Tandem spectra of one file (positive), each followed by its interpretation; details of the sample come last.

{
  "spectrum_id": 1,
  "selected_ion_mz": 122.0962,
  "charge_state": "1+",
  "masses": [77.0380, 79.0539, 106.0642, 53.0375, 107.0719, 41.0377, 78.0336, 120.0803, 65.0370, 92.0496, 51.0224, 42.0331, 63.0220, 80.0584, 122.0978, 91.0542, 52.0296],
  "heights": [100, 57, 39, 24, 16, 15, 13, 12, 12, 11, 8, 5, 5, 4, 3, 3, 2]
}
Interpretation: Likely formula C8H11N ([M+H]+, ion C8H12N+). Class: Pyridines and derivatives. Eluted at 14.7 min.
Chance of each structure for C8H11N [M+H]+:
  2,4,6-Trimethylpyridine, Cc1cc(C)nc(C)c1 28%
  2,3,6-trimethylpyridine, Cc1ccc(C)c(C)n1 6%
  2,3,5-Trimethylpyridine, Cc1cnc(C)c(C)c1 4%
  something else 62%
Fragment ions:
  m/z 107.0719 C7H9N+•
  m/z 106.0642 C7H8N+ (loss of CH4)
  m/z 92.0496 C6H6N+ (loss of C2H6)
  m/z 79.0539 C6H7+ (loss of C2H5N)
  m/z 78.0336 C5H4N+ (loss of C3H8)
  m/z 77.0380 C6H5+ (loss of C2H7N)
  m/z 63.0220 C5H3+ (loss of C3H9N)
  m/z 53.0375 C4H5+ (loss of C4H7N)
  m/z 51.0224 C4H3+ (loss of C4H9N)
  m/z 42.0331 C2H4N+ (loss of C6H8)
  m/z 41.0377 C3H5+ (loss of C5H7N)

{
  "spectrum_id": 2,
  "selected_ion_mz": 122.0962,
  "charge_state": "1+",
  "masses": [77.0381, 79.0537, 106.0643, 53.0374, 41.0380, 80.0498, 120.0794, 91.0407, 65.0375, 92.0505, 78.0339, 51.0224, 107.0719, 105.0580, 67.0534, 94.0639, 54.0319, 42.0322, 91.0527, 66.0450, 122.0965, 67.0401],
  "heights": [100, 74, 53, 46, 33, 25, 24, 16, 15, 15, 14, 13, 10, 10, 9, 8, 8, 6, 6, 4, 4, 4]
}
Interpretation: Likely formula C8H11N ([M+H]+, ion C8H12N+). Class: Pyridines and derivatives. Eluted at 14.7 min.
Chance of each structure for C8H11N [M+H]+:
  2,4,6-Trimethylpyridine, Cc1cc(C)nc(C)c1 28%
  2,3,6-trimethylpyridine, Cc1ccc(C)c(C)n1 6%
  2,3,5-Trimethylpyridine, Cc1cnc(C)c(C)c1 4%
  something else 62%
Fragment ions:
  m/z 122.0965 C8H12N+ (precursor)
  m/z 107.0719 C7H9N+•
  m/z 106.0643 C7H8N+ (loss of CH4)
  m/z 80.0498 C5H6N+ (loss of C3H6)
  m/z 79.0537 C6H7+ (loss of C2H5N)
  m/z 78.0339 C5H4N+ (loss of C3H8)
  m/z 77.0381 C6H5+ (loss of C2H7N)
  m/z 67.0534 C5H7+ (loss of C3H5N)
  m/z 65.0375 C5H5+ (loss of C3H7N)
  m/z 51.0224 C4H3+ (loss of C4H9N)
  m/z 41.0380 C3H5+ (loss of C5H7N)

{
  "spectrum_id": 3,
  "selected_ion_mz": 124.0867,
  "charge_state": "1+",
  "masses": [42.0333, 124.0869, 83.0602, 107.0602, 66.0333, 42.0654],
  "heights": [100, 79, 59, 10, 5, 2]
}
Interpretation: Composition C6H10N3+; not identified further. Eluted at 14.7 min.
Fragment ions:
  m/z 124.0869 C6H10N3+ (precursor)
  m/z 107.0602 C6H7N2+ (loss of NH3)
  m/z 83.0602 C4H7N2+ (loss of C2H3N)
  m/z 66.0333 C4H4N+ (loss of C2H6N2)
  m/z 42.0333 C2H4N+ (loss of C4H6N2)

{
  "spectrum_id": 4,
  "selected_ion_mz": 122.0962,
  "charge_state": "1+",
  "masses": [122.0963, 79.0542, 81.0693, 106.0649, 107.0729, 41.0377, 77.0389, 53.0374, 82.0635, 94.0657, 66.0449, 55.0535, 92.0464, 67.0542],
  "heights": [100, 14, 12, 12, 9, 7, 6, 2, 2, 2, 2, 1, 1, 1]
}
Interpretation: Composition C8H12N+; not identified further. Eluted at 14.7 min.
Fragment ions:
  m/z 122.0963 C8H12N+ (precursor)
  m/z 107.0729 C7H9N+•
  m/z 106.0649 C7H8N+ (loss of CH4)
  m/z 94.0657 C6H8N+ (loss of C2H4)
  m/z 81.0693 C6H9+ (loss of C2H3N)
  m/z 79.0542 C6H7+ (loss of C2H5N)
  m/z 77.0389 C6H5+ (loss of C2H7N)
  m/z 67.0542 C5H7+ (loss of C3H5N)
  m/z 55.0535 C4H7+ (loss of C4H5N)
  m/z 41.0377 C3H5+ (loss of C5H7N)

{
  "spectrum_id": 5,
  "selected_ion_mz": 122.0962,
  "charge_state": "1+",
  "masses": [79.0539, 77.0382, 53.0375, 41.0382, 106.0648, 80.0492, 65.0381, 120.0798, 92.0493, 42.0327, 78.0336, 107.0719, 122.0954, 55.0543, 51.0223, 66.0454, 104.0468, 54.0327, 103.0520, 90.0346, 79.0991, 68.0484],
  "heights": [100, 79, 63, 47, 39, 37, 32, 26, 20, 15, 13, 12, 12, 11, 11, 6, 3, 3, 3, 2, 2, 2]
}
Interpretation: Composition C8H12N+; not identified further. Eluted at 14.7 min.
Fragment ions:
  m/z 122.0954 C8H12N+ (precursor)
  m/z 107.0719 C7H9N+•
  m/z 106.0648 C7H8N+ (loss of CH4)
  m/z 92.0493 C6H6N+ (loss of C2H6)
  m/z 80.0492 C5H6N+ (loss of C3H6)
  m/z 79.0539 C6H7+ (loss of C2H5N)
  m/z 78.0336 C5H4N+ (loss of C3H8)
  m/z 77.0382 C6H5+ (loss of C2H7N)
  m/z 65.0381 C5H5+ (loss of C3H7N)
  m/z 55.0543 C4H7+ (loss of C4H5N)
  m/z 51.0223 C4H3+ (loss of C4H9N)
  m/z 41.0382 C3H5+ (loss of C5H7N)

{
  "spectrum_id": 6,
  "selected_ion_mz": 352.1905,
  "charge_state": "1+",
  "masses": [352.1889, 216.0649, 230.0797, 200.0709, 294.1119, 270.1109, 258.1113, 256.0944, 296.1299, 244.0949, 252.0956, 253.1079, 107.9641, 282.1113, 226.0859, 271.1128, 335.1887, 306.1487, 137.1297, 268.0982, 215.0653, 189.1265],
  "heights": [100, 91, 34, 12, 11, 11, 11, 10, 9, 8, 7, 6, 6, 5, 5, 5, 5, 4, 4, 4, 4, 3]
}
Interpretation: Composition C22H26NO3+; not identified further. Eluted at 14.7 min.
Fragment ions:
  m/z 352.1889 C22H26NO3+ (precursor)
  m/z 306.1487 C20H20NO2+ (loss of C2H6O)
  m/z 294.1119 C18H16NO3+ (loss of C4H10)
  m/z 282.1113 C17H16NO3+ (loss of C5H10)
  m/z 270.1109 C16H16NO3+ (loss of C6H10)
  m/z 258.1113 C15H16NO3+ (loss of C7H10)
  m/z 230.0797 C13H12NO3+
  m/z 226.0859 C14H12NO2+
  m/z 216.0649 C12H10NO3+
  m/z 200.0709 C12H10NO2+

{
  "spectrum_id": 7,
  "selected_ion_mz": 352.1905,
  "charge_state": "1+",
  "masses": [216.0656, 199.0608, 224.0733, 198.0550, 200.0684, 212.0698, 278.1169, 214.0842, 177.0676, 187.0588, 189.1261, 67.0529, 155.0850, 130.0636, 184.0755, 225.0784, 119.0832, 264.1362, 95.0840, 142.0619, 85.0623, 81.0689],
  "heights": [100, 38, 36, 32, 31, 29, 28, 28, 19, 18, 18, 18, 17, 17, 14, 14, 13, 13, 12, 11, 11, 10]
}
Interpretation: Composition C22H26NO3+; not identified further. Eluted at 14.7 min.
Fragment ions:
  m/z 278.1169 C18H16NO2+ (loss of C4H10O)
  m/z 216.0656 C12H10NO3+
  m/z 212.0698 C13H10NO2+
  m/z 198.0550 C12H8NO2+
  m/z 189.1261 C13H17O+
  m/z 184.0755 C12H10NO+
  m/z 155.0850 C12H11+
  m/z 81.0689 C6H9+

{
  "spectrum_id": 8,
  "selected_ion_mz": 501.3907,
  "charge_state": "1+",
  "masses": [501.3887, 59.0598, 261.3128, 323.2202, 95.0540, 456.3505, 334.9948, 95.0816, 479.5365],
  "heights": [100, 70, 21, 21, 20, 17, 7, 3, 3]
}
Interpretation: Not annotated. Eluted at 14.7 min.

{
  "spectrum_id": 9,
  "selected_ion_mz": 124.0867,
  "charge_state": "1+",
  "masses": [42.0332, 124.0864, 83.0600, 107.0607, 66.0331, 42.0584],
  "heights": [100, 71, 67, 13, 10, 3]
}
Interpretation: Composition C6H10N3+; not identified further. Eluted at 14.7 min.
Fragment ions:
  m/z 124.0864 C6H10N3+ (precursor)
  m/z 107.0607 C6H7N2+ (loss of NH3)
  m/z 83.0600 C4H7N2+ (loss of C2H3N)
  m/z 66.0331 C4H4N+ (loss of C2H6N2)
  m/z 42.0332 C2H4N+ (loss of C4H6N2)

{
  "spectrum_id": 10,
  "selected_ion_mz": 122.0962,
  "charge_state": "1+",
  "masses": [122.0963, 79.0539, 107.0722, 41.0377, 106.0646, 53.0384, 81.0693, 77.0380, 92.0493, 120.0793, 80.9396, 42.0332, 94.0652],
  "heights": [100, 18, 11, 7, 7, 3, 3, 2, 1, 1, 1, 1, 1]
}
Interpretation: Likely formula C8H11N ([M+H]+, ion C8H12N+). Eluted at 14.7 min.
Chance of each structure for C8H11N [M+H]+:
  2,4,6-Trimethylpyridine, Cc1cc(C)nc(C)c1 48%
  2,3,6-trimethylpyridine, Cc1ccc(C)c(C)n1 6%
  something else 46%
Fragment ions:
  m/z 122.0963 C8H12N+ (precursor)
  m/z 107.0722 C7H9N+•
  m/z 106.0646 C7H8N+ (loss of CH4)
  m/z 92.0493 C6H6N+ (loss of C2H6)
  m/z 81.0693 C6H9+ (loss of C2H3N)
  m/z 79.0539 C6H7+ (loss of C2H5N)
  m/z 77.0380 C6H5+ (loss of C2H7N)
  m/z 53.0384 C4H5+ (loss of C4H7N)
  m/z 41.0377 C3H5+ (loss of C5H7N)

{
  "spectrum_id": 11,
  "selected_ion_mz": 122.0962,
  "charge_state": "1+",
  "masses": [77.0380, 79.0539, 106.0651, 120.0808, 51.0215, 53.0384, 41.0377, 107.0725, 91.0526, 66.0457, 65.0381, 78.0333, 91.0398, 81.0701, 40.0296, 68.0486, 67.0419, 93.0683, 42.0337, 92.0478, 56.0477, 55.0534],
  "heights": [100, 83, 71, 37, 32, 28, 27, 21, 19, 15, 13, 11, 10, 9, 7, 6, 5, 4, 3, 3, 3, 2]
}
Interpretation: Likely formula C8H11N ([M+H]+, ion C8H12N+). Eluted at 14.7 min.
Chance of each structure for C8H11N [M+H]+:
  2,4,6-Trimethylpyridine, Cc1cc(C)nc(C)c1 28%
  2,3,6-trimethylpyridine, Cc1ccc(C)c(C)n1 6%
  2,3,5-Trimethylpyridine, Cc1cnc(C)c(C)c1 4%
  something else 62%
Fragment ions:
  m/z 107.0725 C7H9N+•
  m/z 106.0651 C7H8N+ (loss of CH4)
  m/z 81.0701 C6H9+ (loss of C2H3N)
  m/z 79.0539 C6H7+ (loss of C2H5N)
  m/z 78.0333 C5H4N+ (loss of C3H8)
  m/z 77.0380 C6H5+ (loss of C2H7N)
  m/z 68.0486 C4H6N+ (loss of C4H6)
  m/z 65.0381 C5H5+ (loss of C3H7N)
  m/z 53.0384 C4H5+ (loss of C4H7N)
  m/z 41.0377 C3H5+ (loss of C5H7N)

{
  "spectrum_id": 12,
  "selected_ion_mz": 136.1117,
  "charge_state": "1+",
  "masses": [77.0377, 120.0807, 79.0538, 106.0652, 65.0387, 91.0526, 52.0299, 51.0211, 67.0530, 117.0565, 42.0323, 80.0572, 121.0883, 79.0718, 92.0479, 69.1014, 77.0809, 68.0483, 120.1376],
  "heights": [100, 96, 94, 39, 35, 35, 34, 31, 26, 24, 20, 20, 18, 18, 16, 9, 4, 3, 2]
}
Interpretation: Composition C9H14N+; not identified further. Eluted at 14.7 min.
Fragment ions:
  m/z 121.0883 C8H11N+•
  m/z 120.0807 C8H10N+ (loss of CH4)
  m/z 106.0652 C7H8N+ (loss of C2H6)
  m/z 79.0538 C6H7+ (loss of C3H7N)
  m/z 77.0377 C6H5+ (loss of C3H9N)
  m/z 65.0387 C5H5+ (loss of C4H9N)

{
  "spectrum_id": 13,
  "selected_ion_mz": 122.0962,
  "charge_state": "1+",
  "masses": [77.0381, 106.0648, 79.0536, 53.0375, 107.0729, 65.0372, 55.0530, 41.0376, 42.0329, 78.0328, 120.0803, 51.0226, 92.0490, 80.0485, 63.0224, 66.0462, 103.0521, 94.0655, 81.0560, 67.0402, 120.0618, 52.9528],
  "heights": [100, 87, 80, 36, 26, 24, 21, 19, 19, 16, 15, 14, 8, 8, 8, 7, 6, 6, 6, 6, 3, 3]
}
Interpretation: Likely formula C8H11N ([M+H]+, ion C8H12N+). Eluted at 14.8 min.
Chance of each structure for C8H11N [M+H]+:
  2,4,6-Trimethylpyridine, Cc1cc(C)nc(C)c1 28%
  2,3,6-trimethylpyridine, Cc1ccc(C)c(C)n1 6%
  2,3,5-Trimethylpyridine, Cc1cnc(C)c(C)c1 4%
  something else 62%
Fragment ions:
  m/z 107.0729 C7H9N+•
  m/z 106.0648 C7H8N+ (loss of CH4)
  m/z 94.0655 C6H8N+ (loss of C2H4)
  m/z 92.0490 C6H6N+ (loss of C2H6)
  m/z 80.0485 C5H6N+ (loss of C3H6)
  m/z 79.0536 C6H7+ (loss of C2H5N)
  m/z 78.0328 C5H4N+ (loss of C3H8)
  m/z 77.0381 C6H5+ (loss of C2H7N)
  m/z 63.0224 C5H3+ (loss of C3H9N)
  m/z 51.0226 C4H3+ (loss of C4H9N)
  m/z 42.0329 C2H4N+ (loss of C6H8)
  m/z 41.0376 C3H5+ (loss of C5H7N)

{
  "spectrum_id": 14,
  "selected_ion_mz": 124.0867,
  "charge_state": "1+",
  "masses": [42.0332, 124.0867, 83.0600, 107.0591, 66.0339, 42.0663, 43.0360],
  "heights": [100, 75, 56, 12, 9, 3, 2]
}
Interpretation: Composition C6H10N3+; not identified further. Eluted at 14.8 min.
Fragment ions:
  m/z 124.0867 C6H10N3+ (precursor)
  m/z 83.0600 C4H7N2+ (loss of C2H3N)
  m/z 66.0339 C4H4N+ (loss of C2H6N2)
  m/z 42.0332 C2H4N+ (loss of C4H6N2)

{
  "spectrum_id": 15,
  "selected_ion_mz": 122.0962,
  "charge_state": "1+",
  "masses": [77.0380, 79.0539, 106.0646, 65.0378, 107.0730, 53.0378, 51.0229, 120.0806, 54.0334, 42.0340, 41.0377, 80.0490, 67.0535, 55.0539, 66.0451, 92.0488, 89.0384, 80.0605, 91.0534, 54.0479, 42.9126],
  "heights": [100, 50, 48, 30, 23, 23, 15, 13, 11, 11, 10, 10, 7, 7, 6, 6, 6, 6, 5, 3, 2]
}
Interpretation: Likely formula C8H11N ([M+H]+, ion C8H12N+). Eluted at 14.8 min.
Chance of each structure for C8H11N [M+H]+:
  2,4,6-Trimethylpyridine, Cc1cc(C)nc(C)c1 28%
  2,3,6-trimethylpyridine, Cc1ccc(C)c(C)n1 6%
  2,3,5-Trimethylpyridine, Cc1cnc(C)c(C)c1 4%
  something else 62%
Fragment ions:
  m/z 107.0730 C7H9N+•
  m/z 106.0646 C7H8N+ (loss of CH4)
  m/z 92.0488 C6H6N+ (loss of C2H6)
  m/z 91.0534 C7H7+ (loss of CH5N)
  m/z 80.0490 C5H6N+ (loss of C3H6)
  m/z 79.0539 C6H7+ (loss of C2H5N)
  m/z 77.0380 C6H5+ (loss of C2H7N)
  m/z 67.0535 C5H7+ (loss of C3H5N)
  m/z 65.0378 C5H5+ (loss of C3H7N)
  m/z 55.0539 C4H7+ (loss of C4H5N)
  m/z 54.0334 C3H4N+ (loss of C5H8)
  m/z 53.0378 C4H5+ (loss of C4H7N)
  m/z 51.0229 C4H3+ (loss of C4H9N)
  m/z 42.0340 C2H4N+ (loss of C6H8)
  m/z 41.0377 C3H5+ (loss of C5H7N)

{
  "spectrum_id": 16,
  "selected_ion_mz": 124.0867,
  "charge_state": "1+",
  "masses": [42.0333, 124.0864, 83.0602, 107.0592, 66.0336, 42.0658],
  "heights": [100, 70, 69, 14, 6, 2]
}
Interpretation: Composition C6H10N3+; not identified further. Eluted at 14.8 min.
Fragment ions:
  m/z 124.0864 C6H10N3+ (precursor)
  m/z 83.0602 C4H7N2+ (loss of C2H3N)
  m/z 66.0336 C4H4N+ (loss of C2H6N2)
  m/z 42.0333 C2H4N+ (loss of C4H6N2)

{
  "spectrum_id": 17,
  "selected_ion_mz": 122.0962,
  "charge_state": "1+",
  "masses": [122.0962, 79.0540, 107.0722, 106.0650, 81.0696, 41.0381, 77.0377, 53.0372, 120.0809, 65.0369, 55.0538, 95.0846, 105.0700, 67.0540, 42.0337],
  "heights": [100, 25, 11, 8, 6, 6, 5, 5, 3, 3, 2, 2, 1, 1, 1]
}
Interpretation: Likely formula C8H11N ([M+H]+, ion C8H12N+). Class: Pyridines and derivatives. Eluted at 14.8 min.
Chance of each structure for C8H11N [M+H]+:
  2,4,6-Trimethylpyridine, Cc1cc(C)nc(C)c1 48%
  2,3,6-trimethylpyridine, Cc1ccc(C)c(C)n1 6%
  something else 46%
Fragment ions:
  m/z 122.0962 C8H12N+ (precursor)
  m/z 107.0722 C7H9N+•
  m/z 106.0650 C7H8N+ (loss of CH4)
  m/z 105.0700 C8H9+ (loss of NH3)
  m/z 95.0846 C7H11+ (loss of HCN)
  m/z 81.0696 C6H9+ (loss of C2H3N)
  m/z 79.0540 C6H7+ (loss of C2H5N)
  m/z 77.0377 C6H5+ (loss of C2H7N)
  m/z 55.0538 C4H7+ (loss of C4H5N)
  m/z 41.0381 C3H5+ (loss of C5H7N)

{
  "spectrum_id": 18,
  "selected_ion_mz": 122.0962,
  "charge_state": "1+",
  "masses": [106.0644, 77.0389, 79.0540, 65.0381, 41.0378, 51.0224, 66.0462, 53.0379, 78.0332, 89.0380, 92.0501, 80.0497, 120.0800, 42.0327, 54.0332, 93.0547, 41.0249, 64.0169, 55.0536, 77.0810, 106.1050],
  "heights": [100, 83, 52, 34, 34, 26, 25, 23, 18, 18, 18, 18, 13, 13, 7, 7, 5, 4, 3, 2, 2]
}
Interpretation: Likely formula C8H11N ([M+H]+, ion C8H12N+). Class: Pyridines and derivatives. Eluted at 14.8 min.
Chance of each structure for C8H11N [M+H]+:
  2,4,6-Trimethylpyridine, Cc1cc(C)nc(C)c1 28%
  2,3,6-trimethylpyridine, Cc1ccc(C)c(C)n1 6%
  2,3,5-Trimethylpyridine, Cc1cnc(C)c(C)c1 4%
  something else 62%
Fragment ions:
  m/z 106.0644 C7H8N+ (loss of CH4)
  m/z 92.0501 C6H6N+ (loss of C2H6)
  m/z 80.0497 C5H6N+ (loss of C3H6)
  m/z 79.0540 C6H7+ (loss of C2H5N)
  m/z 78.0332 C5H4N+ (loss of C3H8)
  m/z 77.0389 C6H5+ (loss of C2H7N)
  m/z 65.0381 C5H5+ (loss of C3H7N)
  m/z 54.0332 C3H4N+ (loss of C5H8)
  m/z 53.0379 C4H5+ (loss of C4H7N)
  m/z 51.0224 C4H3+ (loss of C4H9N)
  m/z 41.0378 C3H5+ (loss of C5H7N)

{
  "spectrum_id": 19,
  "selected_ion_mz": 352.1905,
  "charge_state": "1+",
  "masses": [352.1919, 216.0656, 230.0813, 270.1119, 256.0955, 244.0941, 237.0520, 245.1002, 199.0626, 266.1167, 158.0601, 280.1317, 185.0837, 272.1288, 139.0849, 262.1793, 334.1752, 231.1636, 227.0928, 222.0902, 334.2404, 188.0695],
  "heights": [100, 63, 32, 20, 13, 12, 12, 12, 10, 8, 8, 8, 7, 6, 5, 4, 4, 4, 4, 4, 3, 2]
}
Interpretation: Composition C22H26NO3+; not identified further. Eluted at 14.8 min.
Fragment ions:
  m/z 352.1919 C22H26NO3+ (precursor)
  m/z 280.1317 C18H18NO2+ (loss of C4H8O)
  m/z 272.1288 C16H18NO3+ (loss of C6H8)
  m/z 270.1119 C16H16NO3+ (loss of C6H10)
  m/z 266.1167 C17H16NO2+ (loss of C5H10O)
  m/z 256.0955 C15H14NO3+ (loss of C7H12)
  m/z 230.0813 C13H12NO3+
  m/z 222.0902 C15H12NO+
  m/z 216.0656 C12H10NO3+
  m/z 199.0626 C12H9NO2+•
  m/z 185.0837 C12H11NO+•
  m/z 158.0601 C10H8NO+

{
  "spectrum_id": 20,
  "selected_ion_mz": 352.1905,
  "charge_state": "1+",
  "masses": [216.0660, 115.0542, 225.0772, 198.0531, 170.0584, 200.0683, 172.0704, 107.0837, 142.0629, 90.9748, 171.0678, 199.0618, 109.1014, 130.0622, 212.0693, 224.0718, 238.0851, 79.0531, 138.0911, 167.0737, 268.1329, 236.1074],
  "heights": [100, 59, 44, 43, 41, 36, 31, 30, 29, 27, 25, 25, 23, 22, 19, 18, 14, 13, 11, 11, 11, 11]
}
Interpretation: Composition C22H26NO3+; not identified further. Eluted at 14.8 min.
Fragment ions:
  m/z 268.1329 C17H18NO2+ (loss of C5H8O)
  m/z 238.0851 C15H12NO2+
  m/z 236.1074 C16H14NO+
  m/z 225.0772 C14H11NO2+•
  m/z 216.0660 C12H10NO3+
  m/z 212.0693 C13H10NO2+
  m/z 199.0618 C12H9NO2+•
  m/z 171.0678 C11H9NO+•
  m/z 138.0911 C8H12NO+
  m/z 115.0542 C9H7+
  m/z 109.1014 C8H13+

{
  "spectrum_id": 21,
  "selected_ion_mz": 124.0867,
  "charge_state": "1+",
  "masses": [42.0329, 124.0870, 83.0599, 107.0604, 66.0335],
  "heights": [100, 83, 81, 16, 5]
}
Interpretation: Composition C6H10N3+; not identified further. Eluted at 14.8 min.
Fragment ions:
  m/z 124.0870 C6H10N3+ (precursor)
  m/z 107.0604 C6H7N2+ (loss of NH3)
  m/z 83.0599 C4H7N2+ (loss of C2H3N)
  m/z 66.0335 C4H4N+ (loss of C2H6N2)
  m/z 42.0329 C2H4N+ (loss of C4H6N2)

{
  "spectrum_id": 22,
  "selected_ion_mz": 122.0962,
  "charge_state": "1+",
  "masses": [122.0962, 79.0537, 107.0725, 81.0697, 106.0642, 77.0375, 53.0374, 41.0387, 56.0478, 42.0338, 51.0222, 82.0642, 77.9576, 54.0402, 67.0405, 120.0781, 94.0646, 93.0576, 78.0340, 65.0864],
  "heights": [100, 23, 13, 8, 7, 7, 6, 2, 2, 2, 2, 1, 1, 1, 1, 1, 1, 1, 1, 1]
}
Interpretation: Composition C8H12N+; not identified further. Eluted at 14.9 min.
Fragment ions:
  m/z 122.0962 C8H12N+ (precursor)
  m/z 107.0725 C7H9N+•
  m/z 106.0642 C7H8N+ (loss of CH4)
  m/z 94.0646 C6H8N+ (loss of C2H4)
  m/z 82.0642 C5H8N+ (loss of C3H4)
  m/z 81.0697 C6H9+ (loss of C2H3N)
  m/z 79.0537 C6H7+ (loss of C2H5N)
  m/z 77.0375 C6H5+ (loss of C2H7N)
  m/z 51.0222 C4H3+ (loss of C4H9N)
  m/z 42.0338 C2H4N+ (loss of C6H8)
  m/z 41.0387 C3H5+ (loss of C5H7N)

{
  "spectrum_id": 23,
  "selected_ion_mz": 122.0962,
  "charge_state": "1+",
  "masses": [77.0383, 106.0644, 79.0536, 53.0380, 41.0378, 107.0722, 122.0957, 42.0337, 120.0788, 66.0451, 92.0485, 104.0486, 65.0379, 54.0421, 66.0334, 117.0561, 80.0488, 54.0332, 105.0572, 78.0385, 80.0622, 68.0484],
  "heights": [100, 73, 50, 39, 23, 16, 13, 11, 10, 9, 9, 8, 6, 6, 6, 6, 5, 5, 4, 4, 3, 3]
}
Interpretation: Likely formula C8H11N ([M+H]+, ion C8H12N+). Eluted at 14.9 min.
Chance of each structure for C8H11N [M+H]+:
  2,4,6-Trimethylpyridine, Cc1cc(C)nc(C)c1 28%
  2,3,6-trimethylpyridine, Cc1ccc(C)c(C)n1 6%
  2,3,5-Trimethylpyridine, Cc1cnc(C)c(C)c1 4%
  something else 62%
Fragment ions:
  m/z 122.0957 C8H12N+ (precursor)
  m/z 107.0722 C7H9N+•
  m/z 106.0644 C7H8N+ (loss of CH4)
  m/z 92.0485 C6H6N+ (loss of C2H6)
  m/z 80.0488 C5H6N+ (loss of C3H6)
  m/z 79.0536 C6H7+ (loss of C2H5N)
  m/z 77.0383 C6H5+ (loss of C2H7N)
  m/z 66.0334 C4H4N+ (loss of C4H8)
  m/z 65.0379 C5H5+ (loss of C3H7N)
  m/z 54.0332 C3H4N+ (loss of C5H8)
  m/z 53.0380 C4H5+ (loss of C4H7N)
  m/z 42.0337 C2H4N+ (loss of C6H8)
  m/z 41.0378 C3H5+ (loss of C5H7N)

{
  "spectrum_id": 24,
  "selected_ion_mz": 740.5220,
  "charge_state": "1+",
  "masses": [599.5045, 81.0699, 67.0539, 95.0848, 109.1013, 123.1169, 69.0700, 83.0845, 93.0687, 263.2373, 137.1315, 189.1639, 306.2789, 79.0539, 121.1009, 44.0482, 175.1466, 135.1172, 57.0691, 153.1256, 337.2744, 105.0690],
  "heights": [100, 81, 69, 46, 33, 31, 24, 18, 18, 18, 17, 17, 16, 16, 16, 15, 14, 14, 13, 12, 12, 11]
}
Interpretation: phosphatidylethanolamine; PE 36:4; C41H74NO8P; [M+H]+. Eluted at 14.9 min.
Fragment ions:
  m/z 599.5045 C39H67O4+
  m/z 337.2744 C21H37O3+
  m/z 306.2789 C20H36NO+
  m/z 263.2373 C18H31O+
  m/z 189.1639 C14H21+
  m/z 137.1315 C10H17+
  m/z 135.1172 C10H15+
  m/z 123.1169 C9H15+
  m/z 121.1009 C9H13+
  m/z 109.1013 C8H13+
  m/z 105.0690 C8H9+
  m/z 95.0848 C7H11+
  m/z 83.0845 C6H11+
  m/z 81.0699 C6H9+
  m/z 79.0539 C6H7+
  m/z 69.0700 C5H9+
  m/z 67.0539 C5H7+
  m/z 57.0691 C4H9+

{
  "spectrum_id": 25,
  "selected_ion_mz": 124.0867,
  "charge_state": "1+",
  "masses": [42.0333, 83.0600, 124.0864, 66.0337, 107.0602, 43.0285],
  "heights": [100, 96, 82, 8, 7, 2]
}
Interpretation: Composition C6H10N3+; not identified further. Eluted at 14.9 min.
Fragment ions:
  m/z 124.0864 C6H10N3+ (precursor)
  m/z 107.0602 C6H7N2+ (loss of NH3)
  m/z 83.0600 C4H7N2+ (loss of C2H3N)
  m/z 66.0337 C4H4N+ (loss of C2H6N2)
  m/z 42.0333 C2H4N+ (loss of C4H6N2)

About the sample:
Source: Aspergillus section Flavi
Mass spectrometer: Agilent Quadrupole Time-of-Flight LC/MS
Material: agar culture plugs
Extract: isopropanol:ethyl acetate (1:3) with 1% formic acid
Time: 7 days
Medium: Czapek yeast agar (CYA)
Project: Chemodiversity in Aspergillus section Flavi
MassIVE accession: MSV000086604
